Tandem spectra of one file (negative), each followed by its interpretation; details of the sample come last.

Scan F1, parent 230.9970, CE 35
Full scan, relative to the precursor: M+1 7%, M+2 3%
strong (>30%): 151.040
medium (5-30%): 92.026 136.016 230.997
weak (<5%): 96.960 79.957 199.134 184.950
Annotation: Ion C8H7O6S-, likely [M-H]- of C8H8O6S; structure open. Estimated probability 0.99. It comes off at 9.2 min.
Annotated peaks: 230.997 C8H7O6S- precursor; 151.040 C8H7O3-; 136.016 C7H4O3-•; 96.960 HO4S-; 92.026 C6H4O-•
Possible structures for C8H8O6S [M-H]- (probability): methyl-4-hydroxybenzoate O-sulfate, COC(=O)c1ccc(OS(=O)(=O)O)cc1 0.49; Vanillin-4-sulfate, COc1cc(C=O)ccc1OS(=O)(=O)O 0.04; COC(=O)c1cccc(OS(=O)(=O)O)c1 (in silico) 0.03; none of these 0.44

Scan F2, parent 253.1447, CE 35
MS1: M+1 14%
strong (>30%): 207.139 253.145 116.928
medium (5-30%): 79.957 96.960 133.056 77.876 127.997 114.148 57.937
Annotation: Composition C14H21O4-; not identified further. Estimated probability 1.00. It comes off at 9.2 min.
Annotated peaks: 253.145 C14H21O4- precursor; 207.139 C13H19O2-

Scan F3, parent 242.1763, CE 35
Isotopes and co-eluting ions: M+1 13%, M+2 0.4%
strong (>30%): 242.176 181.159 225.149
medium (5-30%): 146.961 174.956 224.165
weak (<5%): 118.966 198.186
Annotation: Composition C13H24NO3-; not identified further. Estimated probability 1.00. It comes off at 9.2 min.
Annotated peaks: 242.176 C13H24NO3- precursor; 225.149 C13H21O3-; 224.165 C13H22NO2-; 198.186 C12H24NO-; 181.159 C12H21O-

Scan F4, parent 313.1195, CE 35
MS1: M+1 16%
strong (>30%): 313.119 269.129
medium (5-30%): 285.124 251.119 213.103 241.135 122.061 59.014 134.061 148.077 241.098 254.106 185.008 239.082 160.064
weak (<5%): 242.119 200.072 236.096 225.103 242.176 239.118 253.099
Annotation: Composition C17H17N2O4-; not identified further. Estimated probability 0.98. It comes off at 9.2 min.
Annotated peaks: 313.119 C17H17N2O4- precursor; 285.124 C16H17N2O3-; 269.129 C16H17N2O2-; 254.106 C15H14N2O2-•; 251.119 C16H15N2O-; 242.119 C15H16NO2-; 241.135 C15H17N2O-; 241.098 C14H13N2O2-; 239.118 C15H15N2O-; 239.082 C14H11N2O2-; 225.103 C14H13N2O-; 213.103 C13H13N2O-; 200.072 C12H10NO2-; 160.064 C9H8N2O-•; 148.077 C9H10NO-; 134.061 C8H8NO-; 122.061 C7H8NO-; 59.014 C2H3O2-

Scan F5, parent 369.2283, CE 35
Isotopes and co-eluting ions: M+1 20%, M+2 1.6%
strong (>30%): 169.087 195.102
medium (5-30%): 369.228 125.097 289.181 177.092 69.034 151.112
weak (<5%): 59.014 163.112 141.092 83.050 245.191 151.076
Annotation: [M-H]-, C20H34O6, CCCCCC(O)C=CC1OC(O)CC(O)C1CC=CCCCC(=O)O, TXB2 [level 2]. It comes off at 9.3 min.
Annotated peaks: 369.228 C20H33O6- precursor; 289.181 C18H25O3-; 195.102 C11H15O3-; 177.092 C11H13O2-; 169.087 C9H13O3-; 151.112 C10H15O-; 151.076 C9H11O2-; 141.092 C8H13O2-; 125.097 C8H13O-; 69.034 C4H5O-; 59.014 C2H3O2- acetate or sugar cross-ring ion

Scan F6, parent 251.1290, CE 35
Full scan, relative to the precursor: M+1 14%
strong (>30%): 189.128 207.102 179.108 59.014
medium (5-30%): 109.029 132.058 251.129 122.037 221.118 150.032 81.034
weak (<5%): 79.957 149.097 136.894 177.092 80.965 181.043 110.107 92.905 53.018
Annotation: Composition C14H19O4-; not identified further. Estimated probability 1.00. It comes off at 9.3 min.
Annotated peaks: 251.129 C14H19O4- precursor; 221.118 C13H17O3-; 207.102 C12H15O3-; 189.128 C13H17O-; 179.108 C11H15O2-; 132.058 C9H8O-•; 122.037 C7H6O2-•; 109.029 C6H5O2-; 81.034 C5H5O-; 59.014 C2H3O2-

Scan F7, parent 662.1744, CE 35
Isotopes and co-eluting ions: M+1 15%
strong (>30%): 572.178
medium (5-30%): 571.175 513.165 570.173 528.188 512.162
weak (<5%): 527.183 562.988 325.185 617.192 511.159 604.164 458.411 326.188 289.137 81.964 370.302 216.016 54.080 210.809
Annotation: No confident match or formula. It comes off at 9.4 min.

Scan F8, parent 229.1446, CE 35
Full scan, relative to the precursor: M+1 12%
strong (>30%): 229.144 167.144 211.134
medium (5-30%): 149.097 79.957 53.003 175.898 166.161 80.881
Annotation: Composition C12H21O4-; not identified further. Likely class: Fatty Acyls. Estimated probability 1.00. It comes off at 9.5 min.
Annotated peaks: 229.144 C12H21O4- precursor; 211.134 C12H19O3-; 167.144 C11H19O-; 149.097 C10H13O-; 53.003 C3HO-

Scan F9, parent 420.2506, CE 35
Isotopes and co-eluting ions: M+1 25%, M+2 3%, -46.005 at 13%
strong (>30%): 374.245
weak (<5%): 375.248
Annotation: Composition C22H34N3O5-; not identified further. Likely class: Benzene and substituted derivatives. Estimated probability 0.98. It comes off at 9.5 min.
Annotated peaks: 374.245 C21H32N3O3-

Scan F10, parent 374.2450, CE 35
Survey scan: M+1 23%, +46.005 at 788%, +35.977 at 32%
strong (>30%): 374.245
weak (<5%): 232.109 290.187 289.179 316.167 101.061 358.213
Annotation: Composition C21H32N3O3-; not identified further. Likely class: Benzene and substituted derivatives. Estimated probability 0.90. It comes off at 9.5 min.
Annotated peaks: 374.245 C21H32N3O3- precursor; 358.213 C20H28N3O3-; 316.167 C17H22N3O3-; 290.187 C16H24N3O2-; 289.179 C18H25O3-; 232.109 C12H14N3O2-; 101.061 C5H9O2-

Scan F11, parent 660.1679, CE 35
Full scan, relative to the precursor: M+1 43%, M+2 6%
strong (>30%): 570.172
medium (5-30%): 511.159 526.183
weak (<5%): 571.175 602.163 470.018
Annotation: No annotation. It comes off at 9.5 min.

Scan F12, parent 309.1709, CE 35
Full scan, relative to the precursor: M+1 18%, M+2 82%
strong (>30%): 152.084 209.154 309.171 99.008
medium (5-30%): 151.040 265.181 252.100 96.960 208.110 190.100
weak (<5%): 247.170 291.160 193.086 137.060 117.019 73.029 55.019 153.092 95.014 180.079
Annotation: Composition C17H25O5-; not identified further. Estimated probability 1.00. It comes off at 9.6 min.
Annotated peaks: 309.171 C17H25O5- precursor; 291.160 C17H23O4-; 265.181 C16H25O3-; 252.100 C13H16O5-•; 247.170 C16H23O2-; 209.154 C13H21O2-; 152.084 C9H12O2-•; 151.040 C8H7O3-; 99.008 C4H3O3-

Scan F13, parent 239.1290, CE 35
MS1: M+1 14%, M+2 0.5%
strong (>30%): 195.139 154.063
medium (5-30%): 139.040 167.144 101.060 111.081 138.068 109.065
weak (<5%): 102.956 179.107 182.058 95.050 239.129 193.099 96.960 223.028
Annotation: Ion C13H19O4-, likely [M-H]- of C13H20O4; structure open. Estimated probability 0.98. It comes off at 9.6 min.
Annotated peaks: 239.129 C13H19O4- precursor; 195.139 C12H19O2-; 167.144 C11H19O-; 154.063 C8H10O3-•; 139.040 C7H7O3-; 111.081 C7H11O-; 109.065 C7H9O-; 101.060 C5H9O2-
Possible structures for C13H20O4 [M-H]- (probability): CC(C)CC(=O)C1=C(O)C(CC(C)C)OC1=O 0.07; CC(C)(C)C(=O)C1(O)OC(=O)C=C1C(C)(C)C (in silico) 0.07; none of these 0.86

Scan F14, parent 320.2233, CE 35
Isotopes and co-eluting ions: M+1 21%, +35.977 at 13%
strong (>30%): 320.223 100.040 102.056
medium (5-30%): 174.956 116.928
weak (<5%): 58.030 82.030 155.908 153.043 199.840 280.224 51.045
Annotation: Ion C19H30NO3-, likely [M-H]- of C19H31NO3; structure open. Estimated probability 0.99. It comes off at 9.7 min.
Annotated peaks: 320.223 C19H30NO3- precursor; 102.056 C4H8NO2-; 100.040 C4H6NO2-
Possible structures for C19H31NO3 [M-H]- (probability): CC(C)(C)c1cc(CCC(=O)NCCO)cc(C(C)(C)C)c1O 0.49; none of these 0.51

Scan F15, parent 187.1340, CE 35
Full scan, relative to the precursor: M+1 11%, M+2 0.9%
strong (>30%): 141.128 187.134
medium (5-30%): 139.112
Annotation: Composition C10H19O3-; not identified further. Estimated probability 1.00. It comes off at 9.7 min.
Annotated peaks: 187.134 C10H19O3- precursor; 141.128 C9H17O-; 139.112 C9H15O-

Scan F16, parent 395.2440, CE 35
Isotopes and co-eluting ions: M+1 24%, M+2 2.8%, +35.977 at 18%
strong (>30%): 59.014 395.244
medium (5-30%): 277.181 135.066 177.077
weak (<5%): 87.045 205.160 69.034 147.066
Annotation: Composition C22H35O6-; not identified further. Estimated probability 1.00. It comes off at 9.7 min.
Annotated peaks: 395.244 C22H35O6- precursor; 277.181 C17H25O3-; 177.077 C7H13O5-; 135.066 C5H11O4-; 87.045 C4H7O2-; 59.014 C2H3O2-

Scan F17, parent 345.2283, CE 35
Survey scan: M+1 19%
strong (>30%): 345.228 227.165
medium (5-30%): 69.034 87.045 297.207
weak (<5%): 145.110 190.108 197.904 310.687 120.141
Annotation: Ion C18H33O6-, likely [M-H]- of C18H34O6; structure open. Estimated probability 0.97. It comes off at 9.7 min.
Annotated peaks: 345.228 C18H33O6- precursor; 297.207 C17H29O4-; 227.165 C13H23O3-; 87.045 C4H7O2-; 69.034 C4H5O-
Possible structures for C18H34O6 [M-H]- (probability): OCC1COC(CCCCCCCCC2OCC(CO)CO2)OC1 0.15; none of these 0.85

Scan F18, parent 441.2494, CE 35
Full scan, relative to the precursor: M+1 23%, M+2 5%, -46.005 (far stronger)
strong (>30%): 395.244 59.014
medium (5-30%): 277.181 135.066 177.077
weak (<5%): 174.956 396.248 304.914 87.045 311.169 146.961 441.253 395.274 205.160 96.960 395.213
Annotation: Composition C23H37O8-; not identified further. Estimated probability 1.00. It comes off at 9.8 min.
Annotated peaks: 441.253 C23H37O8- precursor; 395.244 C22H35O6-; 277.181 C17H25O3-; 177.077 C7H13O5-; 135.066 C5H11O4-; 59.014 C2H3O2-

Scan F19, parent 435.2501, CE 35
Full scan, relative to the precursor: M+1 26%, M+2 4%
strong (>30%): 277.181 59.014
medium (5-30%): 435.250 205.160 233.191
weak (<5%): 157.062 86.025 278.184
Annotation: Ion C23H35N2O6-, likely [M-H]- of C23H36N2O6; structure open. Likely class: Carboxylic acids and derivatives. Estimated probability 0.97. It comes off at 9.8 min.
Annotated peaks: 435.250 C23H35N2O6- precursor; 277.181 C17H25O3-; 233.191 C16H25O-; 205.160 C14H21O-; 59.014 C2H3O2-
Possible structures for C23H36N2O6 [M-H]- (probability): CC(C)(C)c1cc(CCC(=O)OCCNC(=O)C(=O)NCCO)cc(C(C)(C)C)c1O (in silico) 0.22; none of these 0.78

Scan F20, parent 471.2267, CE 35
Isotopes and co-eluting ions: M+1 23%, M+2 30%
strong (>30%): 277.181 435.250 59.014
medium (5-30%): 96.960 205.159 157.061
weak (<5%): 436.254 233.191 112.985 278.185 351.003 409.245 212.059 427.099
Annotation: Ion C23H36ClN2O6-, likely [M+Cl]- of C23H36N2O6; structure open. Likely class: Carboxylic acids and derivatives. Estimated probability 0.94. It comes off at 9.8 min.
Annotated peaks: 435.250 C23H35N2O6-; 277.181 C17H25O3-; 205.159 C14H21O-; 157.061 C6H9N2O3-; 59.014 C2H3O2-
Possible structures for C23H36N2O6 [M+Cl]- (probability): CC(C)(C)c1cc(CCC(=O)OCCNC(=O)C(=O)NCCO)cc(C(C)(C)C)c1O (in silico) 0.21; none of these 0.79

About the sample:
Source: Homo sapiens
MS platform: Thermo Fusion Tribrid Orbitrap
Preparation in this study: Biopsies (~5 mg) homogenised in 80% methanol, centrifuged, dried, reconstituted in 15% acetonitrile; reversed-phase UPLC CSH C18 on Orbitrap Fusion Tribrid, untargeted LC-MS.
Treatment: before FMT-AID
Clinical group: ulcerative colitis
Material: colon biopsy
Run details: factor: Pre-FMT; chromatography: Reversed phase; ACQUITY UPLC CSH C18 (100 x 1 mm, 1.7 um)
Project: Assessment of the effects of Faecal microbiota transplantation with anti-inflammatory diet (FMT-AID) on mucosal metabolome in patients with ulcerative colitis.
